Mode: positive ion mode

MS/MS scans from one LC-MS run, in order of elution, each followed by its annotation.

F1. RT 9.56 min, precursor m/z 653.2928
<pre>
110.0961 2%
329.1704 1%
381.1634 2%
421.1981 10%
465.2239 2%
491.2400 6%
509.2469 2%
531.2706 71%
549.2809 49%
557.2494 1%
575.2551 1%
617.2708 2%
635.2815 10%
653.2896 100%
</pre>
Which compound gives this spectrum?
Ion C34H46NaO11+, likely [M+Na]+ of C34H46O11; structure open.
Assigned peaks: 653.2896 precursor; 635.2815 C34H44NaO10+ loss of H2O; 549.2809 C31H42NaO7+; 531.2706 C31H40NaO6+; 491.2400 C28H36NaO6+; 421.1981 C24H30NaO5+

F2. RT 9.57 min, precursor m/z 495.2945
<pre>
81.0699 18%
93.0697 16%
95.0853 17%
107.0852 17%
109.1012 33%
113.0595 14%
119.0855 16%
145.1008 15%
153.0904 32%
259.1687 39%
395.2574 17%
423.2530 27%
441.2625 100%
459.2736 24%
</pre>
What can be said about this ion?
The ion is C27H43O8+.
Assigned peaks: 459.2736 C27H39O6+ loss of 2 H2O; 441.2625 C27H37O5+ loss of 3 H2O; 423.2530 C27H35O4+ loss of H8O4; 395.2574 C26H35O3+; 259.1687 C17H23O2+; 153.0904 C9H13O2+; 119.0855 C9H11+; 113.0595 C6H9O2+; 109.1012 C8H13+; 107.0852 C8H11+; 95.0853 C7H11+; 93.0697 C7H9+; 81.0699 C6H9+

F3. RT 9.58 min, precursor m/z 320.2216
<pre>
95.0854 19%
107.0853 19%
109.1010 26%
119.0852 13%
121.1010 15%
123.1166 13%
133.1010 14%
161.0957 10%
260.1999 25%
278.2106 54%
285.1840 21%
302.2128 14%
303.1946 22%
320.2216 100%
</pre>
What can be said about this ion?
The ion is C19H30NO3+.
Assigned peaks: 320.2216 precursor; 303.1946 C19H27O3+ loss of NH3; 285.1840 C19H25O2+ loss of H2O + NH3; 278.2106 C17H28NO2+ loss of C2H2O; 260.1999 C17H26NO+ loss of C2H4O2; 161.0957 C11H13O+; 123.1166 C9H15+; 119.0852 C9H11+; 109.1010 C8H13+; 107.0853 C8H11+; 95.0854 C7H11+

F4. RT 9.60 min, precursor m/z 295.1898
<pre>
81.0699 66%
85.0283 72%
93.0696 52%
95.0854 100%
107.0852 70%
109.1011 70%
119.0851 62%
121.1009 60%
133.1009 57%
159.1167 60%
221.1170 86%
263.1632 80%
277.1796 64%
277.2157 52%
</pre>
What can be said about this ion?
Level 3: related to the [M+H]+ ion of Walleminone, C=C1CC(O)C(O)C(C)C(=O)CC2C1CC2(C)C, with +C2H2O (+42.0106 Da). (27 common, 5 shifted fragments) Formula C17H26O4, [M+H]+. The link is tentative.
Assigned peaks: 277.1796 C17H25O3+ loss of H2O; 221.1170 C13H17O3+ loss of C4H10O; 119.0851 C9H11+; 109.1011 C8H13+; 107.0852 C8H11+; 95.0854 C7H11+; 93.0696 C7H9+; 85.0283 C4H5O2+; 81.0699 C6H9+

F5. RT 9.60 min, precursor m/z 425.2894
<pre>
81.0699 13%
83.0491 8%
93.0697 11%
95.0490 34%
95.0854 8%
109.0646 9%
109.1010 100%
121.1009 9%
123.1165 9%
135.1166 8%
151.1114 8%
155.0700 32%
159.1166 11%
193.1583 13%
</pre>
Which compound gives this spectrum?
The ion is C24H41O6+.
Assigned peaks: 193.1583 C13H21O+; 159.1166 C12H15+; 155.0700 C8H11O3+; 151.1114 C10H15O+; 135.1166 C10H15+; 123.1165 C9H15+; 109.1010 C8H13+; 109.0646 C7H9O+; 95.0854 C7H11+; 95.0490 C6H7O+; 93.0697 C7H9+; 83.0491 C5H7O+; 81.0699 C6H9+

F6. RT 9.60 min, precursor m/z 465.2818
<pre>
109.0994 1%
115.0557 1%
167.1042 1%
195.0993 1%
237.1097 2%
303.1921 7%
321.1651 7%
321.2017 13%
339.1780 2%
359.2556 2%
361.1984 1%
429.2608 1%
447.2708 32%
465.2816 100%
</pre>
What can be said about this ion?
Ion C24H42NaO7+, likely [M+Na]+ of C24H42O7; structure open.
Assigned peaks: 465.2816 precursor; 447.2708 C24H40NaO6+ loss of H2O; 361.1984 C19H30NaO5+; 359.2556 C21H36NaO3+; 339.1780 C16H28NaO6+; 303.1921 C17H28NaO3+; 237.1097 C11H18NaO4+; 195.0993 C9H16NaO3+; 167.1042 C8H16NaO2+

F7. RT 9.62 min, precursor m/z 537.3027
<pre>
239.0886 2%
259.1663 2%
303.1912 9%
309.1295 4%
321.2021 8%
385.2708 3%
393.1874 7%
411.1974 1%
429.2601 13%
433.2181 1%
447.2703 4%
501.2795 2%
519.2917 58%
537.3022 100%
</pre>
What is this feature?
Ion C27H46NaO9+, likely [M+Na]+ of C27H46O9; structure open.
Assigned peaks: 537.3022 precursor; 519.2917 C27H44NaO8+ loss of H2O; 447.2703 C24H40NaO6+ loss of C3H6O3; 429.2601 C24H38NaO5+; 393.1874 C19H30NaO7+; 385.2708 C23H38NaO3+; 309.1295 C14H22NaO6+

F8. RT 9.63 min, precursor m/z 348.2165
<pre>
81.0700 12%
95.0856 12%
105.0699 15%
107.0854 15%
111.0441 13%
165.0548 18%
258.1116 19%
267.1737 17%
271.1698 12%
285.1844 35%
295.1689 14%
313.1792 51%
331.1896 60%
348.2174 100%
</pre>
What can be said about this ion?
Ion C20H30NO4+, likely [M+NH4]+ of C20H26O4; structure open.
Assigned peaks: 348.2174 precursor; 331.1896 C20H27O4+ loss of NH3; 313.1792 C20H25O3+ loss of H2O + NH3; 295.1689 C20H23O2+ loss of 2 H2O + NH3; 285.1844 C19H25O2+ loss of CH5NO2; 267.1737 C19H23O+ loss of CH7NO3; 165.0548 C9H9O3+; 111.0441 C6H7O2+; 107.0854 C8H11+; 105.0699 C8H9+; 95.0856 C7H11+; 81.0700 C6H9+

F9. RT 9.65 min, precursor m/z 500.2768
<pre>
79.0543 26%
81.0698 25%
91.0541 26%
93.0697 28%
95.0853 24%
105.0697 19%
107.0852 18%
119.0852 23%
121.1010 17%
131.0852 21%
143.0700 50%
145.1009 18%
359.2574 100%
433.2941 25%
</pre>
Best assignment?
lysophosphatidylethanolamine; LPE 20:5; C25H42NO7P; [M+H]+. Double-bond position and branching are not determined.
Assigned peaks: 359.2574 C23H35O3+; 143.0700 C7H11O3+; 131.0852 C10H11+; 119.0852 C9H11+; 107.0852 C8H11+; 105.0697 C8H9+; 95.0853 C7H11+; 93.0697 C7H9+; 91.0541 C7H7+; 81.0698 C6H9+; 79.0543 C6H7+

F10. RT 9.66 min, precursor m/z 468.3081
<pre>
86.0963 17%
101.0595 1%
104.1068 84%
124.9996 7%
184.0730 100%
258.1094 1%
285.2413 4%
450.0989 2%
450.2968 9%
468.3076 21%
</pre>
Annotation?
Level 3: LPC 14:0 | C22H46NO7P | [M+H]+. Branching and the place of the chain on the backbone are not determined.
Assigned peaks: 468.3076 precursor; 450.2968 C22H45NO6P+ loss of H2O; 184.0730 C5H15NO4P+; 124.9996 C2H6O4P+; 104.1068 C5H14NO+; 86.0963 C5H12N+

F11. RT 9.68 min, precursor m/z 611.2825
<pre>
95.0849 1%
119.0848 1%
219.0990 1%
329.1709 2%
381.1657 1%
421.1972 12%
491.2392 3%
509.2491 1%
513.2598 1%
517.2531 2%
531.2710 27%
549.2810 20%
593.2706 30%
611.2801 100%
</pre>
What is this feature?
Ion C32H44NaO10+, likely [M+Na]+ of C32H44O10; structure open. Likely class: Macrolides and analogues.
Assigned peaks: 611.2801 precursor; 593.2706 C32H42NaO9+ loss of H2O; 549.2810 C31H42NaO7+ loss of CH2O3; 531.2710 C31H40NaO6+ loss of CH4O4; 491.2392 C28H36NaO6+; 421.1972 C24H30NaO5+; 329.1709 C18H26NaO4+

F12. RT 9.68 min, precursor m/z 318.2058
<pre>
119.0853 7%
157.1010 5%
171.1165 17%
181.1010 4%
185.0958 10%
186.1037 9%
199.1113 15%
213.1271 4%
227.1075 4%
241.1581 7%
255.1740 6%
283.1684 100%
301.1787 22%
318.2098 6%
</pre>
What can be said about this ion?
The ion is C19H28NO3+.
Assigned peaks: 301.1787 C19H25O3+ loss of NH3; 283.1684 C19H23O2+ loss of H2O + NH3; 255.1740 C18H23O+ loss of CH5NO2; 241.1581 C17H21O+ loss of C2H7NO2; 199.1113 C14H15O+; 185.0958 C13H13O+; 171.1165 C13H15+; 157.1010 C12H13+; 119.0853 C9H11+
